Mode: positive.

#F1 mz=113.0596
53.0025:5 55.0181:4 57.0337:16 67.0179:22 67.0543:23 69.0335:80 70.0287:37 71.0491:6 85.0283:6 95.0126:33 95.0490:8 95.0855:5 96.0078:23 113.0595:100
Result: Ion formula C6H9O2+; adduct and structure open. Confidence 1.00. Elutes at 1 s.
Annotated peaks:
- 53.0025 C3HO+ loss of C3H8O
- 55.0181 C3H3O+ loss of C3H6O
- 57.0337 C3H5O+ loss of C3H4O
- 67.0179 C4H3O+ loss of C2H6O
- 67.0543 C5H7+ loss of CH2O2
- 69.0335 C4H5O+ loss of C2H4O
- 71.0491 C4H7O+ loss of C2H2O
- 85.0283 C4H5O2+ loss of C2H4
- 95.0490 C6H7O+ loss of H2O
- 113.0595 precursor
Ranked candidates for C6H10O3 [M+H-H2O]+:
- (Hydroxyethyl)methacrylate, C=C(C)C(=O)OCCO, p=14%
- none of these, p=86%

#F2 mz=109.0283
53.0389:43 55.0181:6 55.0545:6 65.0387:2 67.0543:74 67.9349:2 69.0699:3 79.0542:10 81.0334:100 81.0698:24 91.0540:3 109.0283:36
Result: Ion formula C6H5O2+; adduct and structure open. Confidence 1.00. Elutes at 2 s.
Annotated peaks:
- 53.0389 C4H5+ loss of C2O2
- 55.0181 C3H3O+ loss of C3H2O
- 81.0334 C5H5O+ loss of CO
- 109.0283 precursor
Ranked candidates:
- 5-Hydroxymethyl-2-furancarboxaldehyde, O=Cc1ccc(CO)o1 as [M+H-H2O]+, p=14%
- 1,4-benzoquinone, O=C1C=CC(=O)C=C1 as [M+H]+, p=4%
- none of these, p=82%

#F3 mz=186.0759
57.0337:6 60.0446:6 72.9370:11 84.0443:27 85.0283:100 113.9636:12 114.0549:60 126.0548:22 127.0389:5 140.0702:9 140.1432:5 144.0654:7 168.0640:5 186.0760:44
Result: Ion formula C8H12NO4+; adduct and structure open. Confidence 0.99. Elutes at 3 s.
Annotated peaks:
- 57.0337 C3H5O+
- 60.0446 C2H6NO+
- 84.0443 C4H6NO+
- 85.0283 C4H5O2+
- 114.0549 C5H8NO2+ loss of C3H4O2
- 126.0548 C6H8NO2+ loss of C2H4O2
- 127.0389 C6H7O3+ loss of C2H5NO
- 140.0702 C7H10NO2+ loss of CH2O2
- 144.0654 C6H10NO3+ loss of C2H2O
- 186.0760 precursor

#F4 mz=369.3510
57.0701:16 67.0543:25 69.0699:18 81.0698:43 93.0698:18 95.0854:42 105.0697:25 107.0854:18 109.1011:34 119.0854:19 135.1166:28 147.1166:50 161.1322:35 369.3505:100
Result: Ion formula C27H45+; adduct and structure open. Confidence 1.00. Elutes at 3 s.
Annotated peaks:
- 57.0701 C4H9+
- 67.0543 C5H7+
- 69.0699 C5H9+
- 81.0698 C6H9+
- 93.0698 C7H9+
- 95.0854 C7H11+
- 105.0697 C8H9+
- 107.0854 C8H11+
- 109.1011 C8H13+
- 119.0854 C9H11+
- 135.1166 C10H15+
- 147.1166 C11H15+
- 161.1322 C12H17+
- 369.3505 precursor

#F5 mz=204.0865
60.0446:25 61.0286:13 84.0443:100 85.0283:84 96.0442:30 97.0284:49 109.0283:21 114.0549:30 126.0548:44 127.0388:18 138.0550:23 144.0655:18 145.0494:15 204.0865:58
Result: Ion formula C8H14NO5+; adduct and structure open. Class: Organooxygen compounds. Confidence 1.00. Elutes at 4 s.
Annotated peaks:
- 60.0446 C2H6NO+
- 61.0286 C2H5O2+
- 84.0443 C4H6NO+
- 85.0283 C4H5O2+
- 96.0442 C5H6NO+
- 97.0284 C5H5O2+
- 109.0283 C6H5O2+ loss of C2H9NO3
- 114.0549 C5H8NO2+ loss of C3H6O3
- 126.0548 C6H8NO2+ loss of C2H6O3
- 127.0388 C6H7O3+ loss of C2H7NO2
- 138.0550 C7H8NO2+ loss of CH6O3
- 144.0655 C6H10NO3+ loss of C2H4O2
- 145.0494 C6H9O4+ loss of C2H5NO
- 204.0865 precursor

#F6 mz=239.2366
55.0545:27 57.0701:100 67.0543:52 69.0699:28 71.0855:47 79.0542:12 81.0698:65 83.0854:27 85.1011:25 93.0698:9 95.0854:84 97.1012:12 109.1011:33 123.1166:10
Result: Ion formula C16H31O+; adduct and structure open. Class: Fatty Acyls. Confidence 1.00. Elutes at 4 s.
Annotated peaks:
- 55.0545 C4H7+
- 57.0701 C4H9+
- 67.0543 C5H7+
- 69.0699 C5H9+
- 71.0855 C5H11+
- 79.0542 C6H7+
- 81.0698 C6H9+
- 83.0854 C6H11+
- 85.1011 C6H13+
- 93.0698 C7H9+
- 95.0854 C7H11+
- 97.1012 C7H13+
- 109.1011 C8H13+
- 123.1166 C9H15+

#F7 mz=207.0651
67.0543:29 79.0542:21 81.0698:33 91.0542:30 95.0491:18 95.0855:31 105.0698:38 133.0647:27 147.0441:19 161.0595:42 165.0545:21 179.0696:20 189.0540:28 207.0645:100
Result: Ion formula C11H11O4+; adduct and structure open. Confidence 0.99. Elutes at 5 s.
Annotated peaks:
- 67.0543 C5H7+
- 79.0542 C6H7+
- 91.0542 C7H7+
- 95.0491 C6H7O+
- 105.0698 C8H9+
- 133.0647 C9H9O+ loss of C2H2O3
- 147.0441 C9H7O2+ loss of C2H4O2
- 161.0595 C10H9O2+ loss of CH2O2
- 165.0545 C9H9O3+ loss of C2H2O
- 179.0696 C10H11O3+ loss of CO
- 189.0540 C11H9O3+ loss of H2O
- 207.0645 precursor

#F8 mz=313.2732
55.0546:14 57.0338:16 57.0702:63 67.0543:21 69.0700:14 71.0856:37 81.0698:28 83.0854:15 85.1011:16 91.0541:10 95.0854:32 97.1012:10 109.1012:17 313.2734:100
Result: Ion formula C19H37O3+; adduct and structure open. Confidence 1.00. Elutes at 5 s.
Annotated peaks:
- 55.0546 C4H7+
- 57.0338 C3H5O+
- 57.0702 C4H9+
- 67.0543 C5H7+
- 69.0700 C5H9+
- 71.0856 C5H11+
- 81.0698 C6H9+
- 83.0854 C6H11+
- 85.1011 C6H13+
- 91.0541 C7H7+
- 95.0854 C7H11+
- 97.1012 C7H13+
- 109.1012 C8H13+
- 313.2734 precursor

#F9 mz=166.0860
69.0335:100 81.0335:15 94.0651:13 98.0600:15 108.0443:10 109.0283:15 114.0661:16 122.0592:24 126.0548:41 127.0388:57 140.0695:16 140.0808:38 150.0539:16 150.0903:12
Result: Ion formula C9H12NO2+; adduct and structure open. Confidence 0.95. Elutes at 5 s.
Annotated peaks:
- 69.0335 C4H5O+ loss of C5H7NO
- 81.0335 C5H5O+ loss of C4H7NO
- 94.0651 C6H8N+ loss of C3H4O2
- 98.0600 C5H8NO+ loss of C4H4O
- 108.0443 C6H6NO+ loss of C3H6O
- 109.0283 C6H5O2+ loss of C3H7N
- 122.0592 C7H8NO+ loss of C2H4O
- 126.0548 C6H8NO2+ loss of C3H4
- 140.0695 C7H10NO2+ loss of C2H2
- 150.0539 C8H8NO2+ loss of CH4

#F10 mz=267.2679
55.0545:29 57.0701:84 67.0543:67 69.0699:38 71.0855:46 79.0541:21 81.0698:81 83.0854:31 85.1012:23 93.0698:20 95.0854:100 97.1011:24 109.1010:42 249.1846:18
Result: Ion formula C18H35O+; adduct and structure open. Confidence 1.00. Elutes at 7 s.
Annotated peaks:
- 55.0545 C4H7+
- 57.0701 C4H9+
- 67.0543 C5H7+
- 69.0699 C5H9+
- 71.0855 C5H11+
- 79.0541 C6H7+
- 81.0698 C6H9+
- 83.0854 C6H11+
- 85.1012 C6H13+
- 93.0698 C7H9+
- 95.0854 C7H11+
- 97.1011 C7H13+
- 109.1010 C8H13+

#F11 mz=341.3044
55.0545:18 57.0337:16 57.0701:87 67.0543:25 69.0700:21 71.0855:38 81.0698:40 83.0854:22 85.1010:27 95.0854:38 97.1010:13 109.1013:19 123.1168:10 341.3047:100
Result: Ion formula C21H41O3+; adduct and structure open. Class: Glycerolipids. Confidence 1.00. Elutes at 7 s.
Annotated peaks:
- 55.0545 C4H7+
- 57.0337 C3H5O+
- 57.0701 C4H9+
- 67.0543 C5H7+
- 69.0700 C5H9+
- 71.0855 C5H11+
- 81.0698 C6H9+
- 83.0854 C6H11+
- 85.1010 C6H13+
- 95.0854 C7H11+
- 97.1010 C7H13+
- 109.1013 C8H13+
- 123.1168 C9H15+
- 341.3047 precursor

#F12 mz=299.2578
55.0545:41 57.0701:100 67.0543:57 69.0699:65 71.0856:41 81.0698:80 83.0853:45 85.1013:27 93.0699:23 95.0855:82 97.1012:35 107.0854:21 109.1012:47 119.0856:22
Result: Ion formula C18H35O3+; adduct and structure open. Class: Fatty Acyls. Confidence 1.00. Elutes at 7 s.
Annotated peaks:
- 55.0545 C4H7+
- 57.0701 C4H9+
- 67.0543 C5H7+
- 69.0699 C5H9+
- 71.0856 C5H11+
- 81.0698 C6H9+
- 83.0853 C6H11+
- 85.1013 C6H13+
- 93.0699 C7H9+
- 95.0855 C7H11+
- 97.1012 C7H13+
- 107.0854 C8H11+
- 109.1012 C8H13+
- 119.0856 C9H11+

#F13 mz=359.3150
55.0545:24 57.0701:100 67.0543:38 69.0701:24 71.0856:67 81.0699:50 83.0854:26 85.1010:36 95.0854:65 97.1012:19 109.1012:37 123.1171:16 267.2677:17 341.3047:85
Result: C21H43O4+; most likely C21H42O4 as [M+H]+. No structure assigned. Class: Glycerolipids. Confidence 0.99. Elutes at 8 s.
Annotated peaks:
- 55.0545 C4H7+
- 57.0701 C4H9+
- 67.0543 C5H7+
- 69.0701 C5H9+
- 71.0856 C5H11+
- 81.0699 C6H9+
- 83.0854 C6H11+
- 85.1010 C6H13+
- 95.0854 C7H11+
- 97.1012 C7H13+
- 109.1012 C8H13+
- 123.1171 C9H15+
- 267.2677 C18H35O+ loss of C3H8O3
- 341.3047 C21H41O3+ loss of H2O

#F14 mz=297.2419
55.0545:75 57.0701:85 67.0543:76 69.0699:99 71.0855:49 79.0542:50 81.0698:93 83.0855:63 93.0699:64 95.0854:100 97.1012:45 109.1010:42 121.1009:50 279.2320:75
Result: Ion formula C18H33O3+; adduct and structure open. Confidence 1.00. Elutes at 8 s.
Annotated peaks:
- 55.0545 C4H7+
- 57.0701 C4H9+
- 67.0543 C5H7+
- 69.0699 C5H9+
- 71.0855 C5H11+
- 79.0542 C6H7+
- 81.0698 C6H9+
- 83.0855 C6H11+
- 93.0699 C7H9+
- 95.0854 C7H11+
- 97.1012 C7H13+
- 109.1010 C8H13+
- 121.1009 C9H13+
- 279.2320 C18H31O2+ loss of H2O

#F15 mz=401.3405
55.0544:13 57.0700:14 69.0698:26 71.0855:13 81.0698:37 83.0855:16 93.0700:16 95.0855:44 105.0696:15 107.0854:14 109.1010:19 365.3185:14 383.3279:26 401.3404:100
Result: C27H45O2+; most likely C27H44O2 as [M+H]+. No structure assigned. Class: Steroids and steroid derivatives. Confidence 0.83. Elutes at 8 s.
Annotated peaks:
- 55.0544 C4H7+
- 57.0700 C4H9+
- 69.0698 C5H9+
- 71.0855 C5H11+
- 81.0698 C6H9+
- 83.0855 C6H11+
- 93.0700 C7H9+
- 95.0855 C7H11+
- 105.0696 C8H9+
- 107.0854 C8H11+
- 109.1010 C8H13+
- 365.3185 C27H41+ loss of 2 H2O
- 401.3404 precursor
Ranked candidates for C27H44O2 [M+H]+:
- 5alpha-Cholestane-3,6-dione, CC(C)CCCC(C)C1CCC2C3CC(=O)C4CC(=O)CCC4(C)C3CCC12C, p=14%
- CC(C)CCCC(C)C1CCC2C3CCC4(O)C(=O)C=CCC4(C)C3CCC12C, p=7%
- CC(C)CCCC(C)C1CCC2C3C(C=O)=C4CC(O)CCC4(C)C3CCC12C, p=4%
- alfacalcidol, C=C1C(=CC=C2CCCC3(C)C2CCC3C(C)CCCC(C)C)CC(O)CC1O, p=4%
- CC(C)CCCC(C)C1CCC2C3CCC45OC4C(=O)CCC5(C)C3CCC12C, p=3%
- none of these, p=68%

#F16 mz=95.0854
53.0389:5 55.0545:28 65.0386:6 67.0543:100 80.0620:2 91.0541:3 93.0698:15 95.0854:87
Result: Ion formula C7H11+; adduct and structure open. Confidence 1.00. Elutes at 9 s.
Annotated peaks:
- 53.0389 C4H5+ loss of C3H6
- 55.0545 C4H7+ loss of C3H4
- 65.0386 C5H5+ loss of C2H6
- 67.0543 C5H7+ loss of C2H4
- 95.0854 precursor

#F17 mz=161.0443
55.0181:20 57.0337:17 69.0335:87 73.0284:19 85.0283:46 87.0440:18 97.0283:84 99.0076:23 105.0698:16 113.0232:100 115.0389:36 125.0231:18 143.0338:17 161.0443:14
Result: Ion formula C6H9O5+; adduct and structure open. Confidence 1.00. Elutes at 9 s.
Annotated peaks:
- 55.0181 C3H3O+
- 57.0337 C3H5O+
- 69.0335 C4H5O+ loss of C2H4O4
- 73.0284 C3H5O2+ loss of C3H4O3
- 85.0283 C4H5O2+ loss of C2H4O3
- 87.0440 C4H7O2+ loss of C2H2O3
- 97.0283 C5H5O2+ loss of CH2O2 + H2O
- 99.0076 C4H3O3+ loss of C2H6O2
- 113.0232 C5H5O3+ loss of CH4O2
- 115.0389 C5H7O3+ loss of CH2O2
- 125.0231 C6H5O3+ loss of 2 H2O
- 143.0338 C6H7O4+ loss of H2O
- 161.0443 precursor
Ranked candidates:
- Glucono-1,5-lactone, O=C1OC(CO)C(O)C(O)C1O as [M+H-H2O]+, p=24%
- ribo-Hexos-3-ulose, O=CC(O)C(=O)C(O)C(O)CO as [M+H-H2O]+, p=11%
- 3-dehydrolevoglucosan, O=C1C(O)C2COC(O2)C1O as [M+H]+, p=9%
- Gluconic acid, O=C(O)C(O)C(O)C(O)C(O)CO as [M+H-2H2O]+, p=5%
- none of these, p=51%

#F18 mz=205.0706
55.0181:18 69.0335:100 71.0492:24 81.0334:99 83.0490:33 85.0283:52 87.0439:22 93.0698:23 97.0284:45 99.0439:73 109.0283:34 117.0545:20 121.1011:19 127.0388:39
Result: Ion formula C8H13O6+; adduct and structure open. Confidence 0.95. Elutes at 10 s.
Annotated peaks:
- 55.0181 C3H3O+
- 69.0335 C4H5O+
- 71.0492 C4H7O+
- 81.0334 C5H5O+
- 83.0490 C5H7O+
- 85.0283 C4H5O2+
- 87.0439 C4H7O2+
- 93.0698 C7H9+
- 97.0284 C5H5O2+
- 99.0439 C5H7O2+
- 109.0283 C6H5O2+ loss of C2H8O4
- 117.0545 C5H9O3+ loss of C3H4O3
- 127.0388 C6H7O3+ loss of C2H6O3

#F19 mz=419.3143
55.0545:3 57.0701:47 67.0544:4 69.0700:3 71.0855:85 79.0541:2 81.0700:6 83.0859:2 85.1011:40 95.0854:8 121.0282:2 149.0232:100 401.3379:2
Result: Ion formula C26H43O4+; adduct and structure open. Class: Benzene and substituted derivatives. Confidence 1.00. Elutes at 10 s.
Annotated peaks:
- 57.0701 C4H9+
- 71.0855 C5H11+
- 81.0700 C6H9+
- 85.1011 C6H13+
- 95.0854 C7H11+
- 149.0232 C8H5O3+

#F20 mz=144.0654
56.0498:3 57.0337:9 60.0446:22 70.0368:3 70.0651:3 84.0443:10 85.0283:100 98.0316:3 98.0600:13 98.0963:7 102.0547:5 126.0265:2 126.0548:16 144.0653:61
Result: Ion formula C6H10NO3+; adduct and structure open. Confidence 1.00. Elutes at 10 s.
Annotated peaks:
- 57.0337 C3H5O+ loss of C3H5NO2
- 60.0446 C2H6NO+ loss of C4H4O2
- 84.0443 C4H6NO+ loss of C2H4O2
- 85.0283 C4H5O2+ loss of C2H5NO
- 98.0600 C5H8NO+ loss of CH2O2
- 102.0547 C4H8NO2+ loss of C2H2O
- 126.0548 C6H8NO2+ loss of H2O
- 144.0653 precursor

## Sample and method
Organism: Mus musculus
Mass spectrometer: Q Exactive
Study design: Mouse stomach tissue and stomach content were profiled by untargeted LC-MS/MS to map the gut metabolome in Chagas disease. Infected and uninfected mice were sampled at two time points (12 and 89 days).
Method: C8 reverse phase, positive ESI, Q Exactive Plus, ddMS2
Material: stomach tissue
Study: Mice GIMap Stomach Positive
